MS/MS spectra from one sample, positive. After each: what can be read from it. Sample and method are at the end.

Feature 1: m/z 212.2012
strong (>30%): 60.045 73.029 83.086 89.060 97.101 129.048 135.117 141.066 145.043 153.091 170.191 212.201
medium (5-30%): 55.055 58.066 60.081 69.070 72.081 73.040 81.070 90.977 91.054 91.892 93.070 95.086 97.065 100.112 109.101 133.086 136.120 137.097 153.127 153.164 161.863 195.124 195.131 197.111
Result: Ion formula C13H26NO+; adduct and structure open. Confidence 0.93. Observed at 8.2 min.
Assigned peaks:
212.201 precursor
170.191 C11H24N+
153.164 C11H21+
153.127 C10H17O+
135.117 C10H15+
109.101 C8H13+
100.112 C6H14N+
97.101 C7H13+
97.065 C6H9O+
95.086 C7H11+
93.070 C7H9+
91.054 C7H7+
83.086 C6H11+
81.070 C6H9+
72.081 C4H10N+
69.070 C5H9+
60.081 C3H10N+
60.045 C2H6NO+
58.066 C3H8N+
55.055 C4H7+

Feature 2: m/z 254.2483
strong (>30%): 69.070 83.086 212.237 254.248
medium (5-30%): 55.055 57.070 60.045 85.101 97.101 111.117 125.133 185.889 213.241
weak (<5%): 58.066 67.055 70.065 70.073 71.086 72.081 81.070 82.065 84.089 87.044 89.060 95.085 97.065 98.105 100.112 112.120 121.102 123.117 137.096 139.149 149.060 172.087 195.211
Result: Likely formula C16H31NO ([M+H]+, ion C16H32NO+). Confidence 0.81. Observed at 8.2 min.
Assigned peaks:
254.248 precursor
212.237 C14H30N+
195.211 C14H27+
139.149 C10H19+
125.133 C9H17+
111.117 C8H15+
100.112 C6H14N+
97.101 C7H13+
85.101 C6H13+
83.086 C6H11+
82.065 C5H8N+
81.070 C6H9+
72.081 C4H10N+
71.086 C5H11+
69.070 C5H9+
60.045 C2H6NO+
58.066 C3H8N+
57.070 C4H9+
55.055 C4H7+

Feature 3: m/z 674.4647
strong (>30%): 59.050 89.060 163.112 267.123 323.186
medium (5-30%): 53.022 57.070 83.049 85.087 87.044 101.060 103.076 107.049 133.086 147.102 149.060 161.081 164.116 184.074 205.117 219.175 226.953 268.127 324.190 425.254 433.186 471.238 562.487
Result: Likely formula C39H60O8 ([M+NH4]+, ion C39H64NO8+). Likely class: Benzene and substituted derivatives. Confidence 0.91. Observed at 6.5 min.
Assigned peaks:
433.186 C23H29O8+
425.254 C23H37O7+
323.186 C18H27O5+
267.123 C14H19O5+
219.175 C15H23O+
184.074 C9H12O4+•
163.112 C11H15O+
161.081 C7H13O4+
149.060 C9H9O2+
147.102 C7H15O3+
107.049 C7H7O+
103.076 C5H11O2+
101.060 C5H9O2+
87.044 C4H7O2+
83.049 C5H7O+
59.050 C3H7O+
57.070 C4H9+
Structure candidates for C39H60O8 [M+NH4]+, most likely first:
CC(C)(C)c1cc(CCC(=O)OCC(CO)(CO)COC(=O)CCc2cc(C(C)(C)C)c(O)c(C(C)(C)C)c2)cc(C(C)(C)C)c1O 59%
other 41%

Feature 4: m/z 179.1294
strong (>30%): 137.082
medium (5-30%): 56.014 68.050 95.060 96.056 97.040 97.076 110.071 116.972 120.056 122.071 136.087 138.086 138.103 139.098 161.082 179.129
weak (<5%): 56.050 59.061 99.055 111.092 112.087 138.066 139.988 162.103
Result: Ion formula C9H15N4+; adduct and structure open. Confidence 1.00. Observed at 7.5 min.
Assigned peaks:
179.129 precursor
162.103 C9H12N3+
139.098 C6H11N4+
138.103 C7H12N3+
137.082 C6H9N4+
136.087 C7H10N3+
122.071 C6H8N3+
120.056 C6H6N3+
112.087 C5H10N3+
110.071 C5H8N3+
97.076 C5H9N2+
96.056 C4H6N3+
95.060 C5H7N2+
68.050 C4H6N+

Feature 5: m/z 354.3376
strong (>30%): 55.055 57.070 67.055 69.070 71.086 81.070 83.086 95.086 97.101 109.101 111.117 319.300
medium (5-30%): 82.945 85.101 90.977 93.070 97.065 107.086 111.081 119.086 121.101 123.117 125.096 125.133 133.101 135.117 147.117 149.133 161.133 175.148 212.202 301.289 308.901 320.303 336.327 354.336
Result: Ion formula C22H44NO2+; adduct and structure open. Confidence 1.00. Observed at 6.5 min.
Assigned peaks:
354.336 precursor
336.327 C22H42NO+
319.300 C22H39O+
301.289 C22H37+
212.202 C13H26NO+
175.148 C13H19+
161.133 C12H17+
149.133 C11H17+
147.117 C11H15+
135.117 C10H15+
133.101 C10H13+
125.133 C9H17+
125.096 C8H13O+
123.117 C9H15+
121.101 C9H13+
119.086 C9H11+
111.117 C8H15+
111.081 C7H11O+
109.101 C8H13+
107.086 C8H11+
97.101 C7H13+
97.065 C6H9O+
95.086 C7H11+
93.070 C7H9+
85.101 C6H13+
83.086 C6H11+
81.070 C6H9+
71.086 C5H11+
69.070 C5H9+
67.055 C5H7+
57.070 C4H9+
55.055 C4H7+

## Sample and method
Sample origin: Mus musculus
MS platform: Q Exactive
Method: C18 positive mode DDA Q Exactive
Material: feces
Study: Maternal Infant Mouse Antibiotics
MassIVE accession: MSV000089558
